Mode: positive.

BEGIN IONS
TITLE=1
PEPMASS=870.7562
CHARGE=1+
549.486 100 C35H65O4+
870.753 91 C55H100NO6+ (precursor)
853.722 50
597.482 44
203.178 36 C15H23+
575.498 27
571.470 27 C37H63O4+
625.516 27 C41H69O4+
269.226 21 C20H29+
603.534 20 C39H71O4+
END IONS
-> triacylglycerol; TG 52:5; C55H96O6; [M+NH4]+.

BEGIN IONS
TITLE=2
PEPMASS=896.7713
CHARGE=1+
896.769 100 C57H102NO6+ (precursor)
599.503 68 C39H67O4+
601.517 66 C39H69O4+
597.487 64 C39H65O4+
879.743 45 C57H99O6+ loss of NH3
261.219 15
600.505 9
880.747 9
602.521 9
598.492 7
END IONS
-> Lipid: TG 54:6 (C57H98O6, [M+NH4]+).

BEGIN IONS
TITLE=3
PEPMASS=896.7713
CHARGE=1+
896.768 100 C57H102NO6+ (precursor)
601.518 61 C39H69O4+
597.486 58 C39H65O4+
599.502 56 C39H67O4+
879.743 41 C57H99O6+ loss of NH3
261.220 13 C18H29O+
602.519 9
880.746 9
600.505 9
598.489 8
END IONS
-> triacylglycerol; TG 54:6; C57H98O6; [M+NH4]+.

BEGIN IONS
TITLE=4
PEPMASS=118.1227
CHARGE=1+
44.050 100 C2H6N+ loss of C4H10O
72.081 73 C4H10N+ loss of C2H6O
100.112 68 C6H14N+ loss of H2O
45.034 46 C2H5O+ loss of C4H11N
74.096 40 C4H12N+ loss of C2H4O
46.065 24 C2H8N+ loss of C4H8O
118.121 23 C6H16NO+ (precursor)
58.065 22 C3H8N+ loss of C3H8O
59.073 13
72.936 5
END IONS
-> Neutral formula C6H15NO ([M+H]+); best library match N,N-Diethylethanolamine, SMILES CCN(CC)CCO.

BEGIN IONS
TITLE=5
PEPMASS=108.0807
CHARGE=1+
108.081 100 C7H10N+ (precursor)
67.054 31 C5H7+ loss of C2H3N
93.057 12 C6H7N+•
80.050 11 C5H6N+ loss of C2H4
65.039 10 C5H5+ loss of C2H5N
92.049 10 C6H6N+ loss of CH4
41.039 10 C3H5+ loss of C4H5N
42.034 2 C2H4N+ loss of C5H6
79.054 2 C6H7+ loss of CH3N
91.053 2
END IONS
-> [M+H]+ of 2,6-Dimethylpyridine (C7H9N); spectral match. Cc1cccc(C)n1.

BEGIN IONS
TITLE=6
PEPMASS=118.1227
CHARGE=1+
44.050 100 C2H6N+ loss of C4H10O
100.112 56 C6H14N+ loss of H2O
72.081 53 C4H10N+ loss of C2H6O
45.034 22 C2H5O+ loss of C4H11N
118.123 19 C6H16NO+ (precursor)
74.097 19 C4H12N+ loss of C2H4O
58.065 11 C3H8N+ loss of C3H8O
59.073 8
89.935 5
72.936 3
END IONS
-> C6H15NO, seen as [M+H]+. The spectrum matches N,N-Diethylethanolamine, CCN(CC)CCO (MSI level 2).

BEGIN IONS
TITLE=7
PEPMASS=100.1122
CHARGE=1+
44.050 100 C2H6N+ loss of C4H8
55.054 84 C4H7+ loss of C2H7N
72.081 54 C4H10N+ loss of C2H4
41.039 38 C3H5+ loss of C3H9N
69.034 31
58.028 30
100.111 23 C6H14N+ (precursor)
71.954 19
70.066 19 C4H8N+ loss of C2H6
72.936 16
END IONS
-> Likely formula C6H13N ([M+H]+, ion C6H14N+).
Ranked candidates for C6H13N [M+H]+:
CC1CCCCN1, p=13%
Cyclohexylamine, NC1CCCCC1, p=6%
2,5-dimethylpyrrolidine, CC1CCC(C)N1, p=3%
none of these, p=78%

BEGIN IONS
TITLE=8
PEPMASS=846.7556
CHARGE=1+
549.487 100 C35H65O4+
547.471 63 C35H63O4+
846.753 59 C53H100NO6+ (precursor)
601.518 55 C39H69O4+
573.487 44 C37H65O4+
575.502 35 C37H67O4+
550.489 14
263.236 9 C18H31O+
602.521 9
829.727 8 C53H97O6+ loss of NH3
END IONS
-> triacylglycerol; TG 50:3; C53H96O6; [M+NH4]+.

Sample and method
Source: Homo sapiens
Mass spectrometer: 6545 Q-TOF LC/MS
Study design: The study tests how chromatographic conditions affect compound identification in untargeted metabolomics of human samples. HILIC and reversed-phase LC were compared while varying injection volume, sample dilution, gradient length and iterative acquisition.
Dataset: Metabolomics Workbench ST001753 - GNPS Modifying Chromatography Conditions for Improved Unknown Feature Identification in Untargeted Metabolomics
Tags: GNPS
Repository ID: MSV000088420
